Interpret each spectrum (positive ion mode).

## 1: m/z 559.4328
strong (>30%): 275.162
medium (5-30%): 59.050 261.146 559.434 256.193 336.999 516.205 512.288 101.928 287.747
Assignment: No confident match or formula. It comes off at 588 s.

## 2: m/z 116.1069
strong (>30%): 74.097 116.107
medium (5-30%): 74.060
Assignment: The ion is C6H14NO+. It comes off at 702 s.
Peaks:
  116.107 C6H14NO+ (precursor)
  74.097 C4H12N+ loss of C2H2O
  74.060 C3H8NO+ loss of C3H6

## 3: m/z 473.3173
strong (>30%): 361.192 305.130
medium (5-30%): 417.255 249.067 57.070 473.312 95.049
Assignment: C29H46O3P+; most likely C29H45O3P as [M+H]+. No structure assigned. Class: Benzene and substituted derivatives. It comes off at 544 s.
Chance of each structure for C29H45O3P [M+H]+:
  0.25 CC(C)(C)c1ccc(OP(C)(=O)Oc2ccc(C(C)(C)C)cc2C(C)(C)C)c(C(C)(C)C)c1
  0.14 bis(2,4-ditert-butylphenyl) methyl phosphite, COP(Oc1ccc(C(C)(C)C)cc1C(C)(C)C)Oc1ccc(C(C)(C)C)cc1C(C)(C)C
  0.11 Cc1cc(C(C)(C)C)c(OP(O)Oc2ccc(C(C)(C)C)cc2C(C)(C)C)c(C(C)(C)C)c1
  0.50 other
Peaks:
  417.255 C25H38O3P+ loss of C4H8
  361.192 C21H30O3P+ loss of C8H16
  305.130 C17H22O3P+ loss of C12H24
  249.067 C13H14O3P+
  57.070 C4H9+

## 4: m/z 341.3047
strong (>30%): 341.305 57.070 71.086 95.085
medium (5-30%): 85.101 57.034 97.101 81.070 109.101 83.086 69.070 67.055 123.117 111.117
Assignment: The ion is C21H41O3+. Class: Glycerolipids. It comes off at 510 s.
Peaks:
  341.305 C21H41O3+ (precursor)
  123.117 C9H15+
  111.117 C8H15+
  109.101 C8H13+
  97.101 C7H13+
  95.085 C7H11+
  85.101 C6H13+
  83.086 C6H11+
  81.070 C6H9+
  71.086 C5H11+
  69.070 C5H9+
  67.055 C5H7+
  57.070 C4H9+
  57.034 C3H5O+

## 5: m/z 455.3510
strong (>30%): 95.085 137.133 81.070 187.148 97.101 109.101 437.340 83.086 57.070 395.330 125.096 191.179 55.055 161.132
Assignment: C30H47O3+; most likely C30H46O3 as [M+H]+. No structure assigned. It comes off at 514 s.
Peaks:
  437.340 C30H45O2+ loss of H2O
  395.330 C28H43O+ loss of C2H4O2
  191.179 C14H23+
  187.148 C14H19+
  161.132 C12H17+
  137.133 C10H17+
  125.096 C8H13O+
  109.101 C8H13+
  97.101 C7H13+
  95.085 C7H11+
  83.086 C6H11+
  81.070 C6H9+
  57.070 C4H9+
  55.055 C4H7+

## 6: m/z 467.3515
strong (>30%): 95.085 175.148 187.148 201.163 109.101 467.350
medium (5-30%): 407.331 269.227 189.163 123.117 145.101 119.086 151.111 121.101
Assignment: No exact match. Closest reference: methyl betulonate, C=C(C)C1CCC2(C(=O)OC)CCC3(C)C(CCC4C5(C)CCC(=O)C(C)(C)C5CCC43C)C12 ([M+H-H2O]+ 451.3571), shifted by +15.9949 (+O). That gives C31H47O3+. Most simply an extra oxygen (hydroxylated or oxidized form), position undetermined. The link is tentative. It comes off at 513 s.
Peaks:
  467.350 C31H47O3+ (precursor)
  407.331 C29H43O+ loss of C2H4O2
  201.163 C15H21+
  189.163 C14H21+
  187.148 C14H19+
  175.148 C13H19+
  151.111 C10H15O+
  145.101 C11H13+
  123.117 C9H15+
  121.101 C9H13+
  119.086 C9H11+
  109.101 C8H13+
  95.085 C7H11+

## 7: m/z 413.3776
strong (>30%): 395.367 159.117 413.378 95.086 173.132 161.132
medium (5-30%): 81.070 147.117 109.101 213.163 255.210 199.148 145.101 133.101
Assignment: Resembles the [M+H-H2O]+ spectrum of 7alpha-Hydroxycholesterol (CC(C)CCCC(C)C1CCC2C3C(O)C=C4CC(O)CCC4(C)C3CCC12C, m/z 385.3465); the precursor differs by +C2H4. Ion formula C29H49O+. It comes off at 551 s.
Peaks:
  413.378 C29H49O+ (precursor)
  395.367 C29H47+ loss of H2O
  255.210 C19H27+ loss of C10H22O
  213.163 C16H21+
  199.148 C15H19+
  173.132 C13H17+
  161.132 C12H17+
  159.117 C12H15+
  147.117 C11H15+
  145.101 C11H13+
  133.101 C10H13+
  109.101 C8H13+
  95.086 C7H11+
  81.070 C6H9+

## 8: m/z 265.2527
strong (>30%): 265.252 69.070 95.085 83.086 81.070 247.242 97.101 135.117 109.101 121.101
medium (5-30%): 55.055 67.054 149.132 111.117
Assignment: C18H34O2, seen as [M+H-H2O]+: FA 18:1. Double-bond position and branching are not determined. Compound class: fatty acid. It comes off at 503 s.
Peaks:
  265.252 C18H33O+ (precursor)
  247.242 C18H31+ loss of H2O
  149.132 C11H17+ loss of C7H16O
  135.117 C10H15+ loss of C8H18O
  121.101 C9H13+ loss of C9H20O
  111.117 C8H15+ loss of C10H18O
  109.101 C8H13+ loss of C10H20O
  97.101 C7H13+ loss of C11H20O
  95.085 C7H11+ loss of C11H22O
  83.086 C6H11+ loss of C12H22O
  81.070 C6H9+ loss of C12H24O
  69.070 C5H9+ loss of C13H24O
  67.054 C5H7+ loss of C13H26O
  55.055 C4H7+

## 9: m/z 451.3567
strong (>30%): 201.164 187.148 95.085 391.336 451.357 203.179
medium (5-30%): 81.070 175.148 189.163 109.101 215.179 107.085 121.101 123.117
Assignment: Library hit: methyl betulonate; C31H48O3; [M+H-H2O]+; C=C(C)C1CCC2(C(=O)OC)CCC3(C)C(CCC4C5(C)CCC(=O)C(C)(C)C5CCC43C)C12. Regioisomers cannot be ruled out by MS2. Compound class: Prenol lipids. It comes off at 523 s.
Peaks:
  451.357 C31H47O2+ (precursor)
  391.336 C29H43+ loss of C2H4O2
  215.179 C16H23+
  203.179 C15H23+
  201.164 C15H21+
  189.163 C14H21+
  187.148 C14H19+
  175.148 C13H19+
  123.117 C9H15+
  121.101 C9H13+
  109.101 C8H13+
  107.085 C8H11+
  95.085 C7H11+
  81.070 C6H9+

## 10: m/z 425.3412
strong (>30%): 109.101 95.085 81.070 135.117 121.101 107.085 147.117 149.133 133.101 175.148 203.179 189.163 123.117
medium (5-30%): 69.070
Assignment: The ion is C29H45O2+. Class: Prenol lipids. It comes off at 514 s.
Peaks:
  203.179 C15H23+
  189.163 C14H21+
  175.148 C13H19+
  149.133 C11H17+
  147.117 C11H15+
  135.117 C10H15+
  133.101 C10H13+
  123.117 C9H15+
  121.101 C9H13+
  109.101 C8H13+
  107.085 C8H11+
  95.085 C7H11+
  81.070 C6H9+
  69.070 C5H9+

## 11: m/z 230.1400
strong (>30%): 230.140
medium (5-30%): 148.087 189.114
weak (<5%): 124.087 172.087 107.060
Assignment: The ion is C12H16N5+. Class: Diazines. It comes off at 707 s.
Peaks:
  230.140 C12H16N5+ (precursor)
  189.114 C10H13N4+ loss of C2H3N
  172.087 C10H10N3+ loss of C2H6N2
  148.087 C8H10N3+ loss of C4H6N2
  124.087 C6H10N3+ loss of C6H6N2
  107.060 C6H7N2+ loss of C6H9N3

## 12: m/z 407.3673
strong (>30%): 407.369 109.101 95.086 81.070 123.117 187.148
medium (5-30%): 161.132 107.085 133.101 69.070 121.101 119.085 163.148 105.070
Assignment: The ion is C30H47+. It comes off at 516 s.
Peaks:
  407.369 C30H47+ (precursor)
  187.148 C14H19+
  163.148 C12H19+
  161.132 C12H17+
  133.101 C10H13+
  123.117 C9H15+
  121.101 C9H13+
  119.085 C9H11+
  109.101 C8H13+
  107.085 C8H11+
  105.070 C8H9+
  95.086 C7H11+
  81.070 C6H9+
  69.070 C5H9+

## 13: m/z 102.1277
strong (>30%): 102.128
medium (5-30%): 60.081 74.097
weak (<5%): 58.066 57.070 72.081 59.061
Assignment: The ion is C6H16N+. Class: Organonitrogen compounds. It comes off at 708 s.
Peaks:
  102.128 C6H16N+ (precursor)
  74.097 C4H12N+ loss of C2H4
  72.081 C4H10N+ loss of C2H6
  60.081 C3H10N+ loss of C3H6
  58.066 C3H8N+ loss of C3H8
  57.070 C4H9+ loss of C2H7N

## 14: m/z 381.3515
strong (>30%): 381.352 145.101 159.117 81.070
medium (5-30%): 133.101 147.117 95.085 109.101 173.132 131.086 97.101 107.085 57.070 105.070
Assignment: The ion is C28H45+. Class: Steroids and steroid derivatives. It comes off at 532 s.
Peaks:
  381.352 C28H45+ (precursor)
  173.132 C13H17+
  159.117 C12H15+
  147.117 C11H15+
  145.101 C11H13+
  133.101 C10H13+
  131.086 C10H11+
  109.101 C8H13+
  107.085 C8H11+
  105.070 C8H9+
  97.101 C7H13+
  95.085 C7H11+
  81.070 C6H9+
  57.070 C4H9+

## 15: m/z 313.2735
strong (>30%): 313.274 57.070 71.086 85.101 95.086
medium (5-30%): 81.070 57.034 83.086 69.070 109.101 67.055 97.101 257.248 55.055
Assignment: The ion is C19H37O3+. Class: Glycerolipids. It comes off at 505 s.
Peaks:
  313.274 C19H37O3+ (precursor)
  257.248 C16H33O2+ loss of C3H4O
  109.101 C8H13+
  97.101 C7H13+
  95.086 C7H11+
  85.101 C6H13+
  83.086 C6H11+
  81.070 C6H9+
  71.086 C5H11+
  69.070 C5H9+
  67.055 C5H7+
  57.070 C4H9+
  57.034 C3H5O+
  55.055 C4H7+

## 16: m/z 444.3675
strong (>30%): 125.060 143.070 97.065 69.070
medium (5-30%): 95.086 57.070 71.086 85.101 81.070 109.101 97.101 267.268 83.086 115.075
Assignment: C25H50NO5+; most likely C25H46O5 as [M+NH4]+. No structure assigned. Class: Fatty Acyls. It comes off at 535 s.
Peaks:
  267.268 C18H35O+ loss of C7H15NO4
  143.070 C7H11O3+
  125.060 C7H9O2+
  115.075 C6H11O2+
  109.101 C8H13+
  97.101 C7H13+
  97.065 C6H9O+
  95.086 C7H11+
  85.101 C6H13+
  83.086 C6H11+
  81.070 C6H9+
  71.086 C5H11+
  69.070 C5H9+
  57.070 C4H9+

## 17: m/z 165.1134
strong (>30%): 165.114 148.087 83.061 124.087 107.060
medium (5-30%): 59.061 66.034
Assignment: The ion is C8H13N4+. It comes off at 708 s.
Peaks:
  165.114 C8H13N4+ (precursor)
  148.087 C8H10N3+ loss of NH3
  124.087 C6H10N3+ loss of C2H3N
  107.060 C6H7N2+ loss of C2H6N2
  83.061 C4H7N2+ loss of C4H6N2
  66.034 C4H4N+ loss of C4H9N3
  59.061 C2H7N2+ loss of C6H6N2

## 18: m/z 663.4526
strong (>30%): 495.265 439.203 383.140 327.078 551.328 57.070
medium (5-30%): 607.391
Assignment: No confident match or formula. It comes off at 638 s.

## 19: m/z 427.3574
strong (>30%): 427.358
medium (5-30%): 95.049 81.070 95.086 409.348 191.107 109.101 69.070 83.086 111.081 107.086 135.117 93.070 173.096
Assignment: Best ion formula, uncertain: C29H47O2+. It comes off at 511 s.
Peaks:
  427.358 C29H47O2+ (precursor)
  409.348 C29H45O+ loss of H2O
  191.107 C12H15O2+
  173.096 C12H13O+
  135.117 C10H15+
  111.081 C7H11O+
  109.101 C8H13+
  107.086 C8H11+
  95.086 C7H11+
  95.049 C6H7O+
  93.070 C7H9+
  83.086 C6H11+
  81.070 C6H9+
  69.070 C5H9+

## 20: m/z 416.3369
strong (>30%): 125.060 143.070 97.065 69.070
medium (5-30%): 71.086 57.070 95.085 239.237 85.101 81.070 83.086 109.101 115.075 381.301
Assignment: The ion is C23H46NO5+. Class: Fatty Acyls. It comes off at 504 s.
Peaks:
  381.301 C23H41O4+ loss of H2O + NH3
  239.237 C16H31O+ loss of C7H15NO4
  143.070 C7H11O3+
  125.060 C7H9O2+
  115.075 C6H11O2+
  109.101 C8H13+
  97.065 C6H9O+
  95.085 C7H11+
  85.101 C6H13+
  83.086 C6H11+
  81.070 C6H9+
  71.086 C5H11+
  69.070 C5H9+
  57.070 C4H9+

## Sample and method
Instrument: Q Exactive
Study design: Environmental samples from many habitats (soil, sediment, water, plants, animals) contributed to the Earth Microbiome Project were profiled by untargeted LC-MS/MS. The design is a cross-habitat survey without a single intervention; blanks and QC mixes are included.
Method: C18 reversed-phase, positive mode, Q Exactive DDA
Run type: blank
Dataset: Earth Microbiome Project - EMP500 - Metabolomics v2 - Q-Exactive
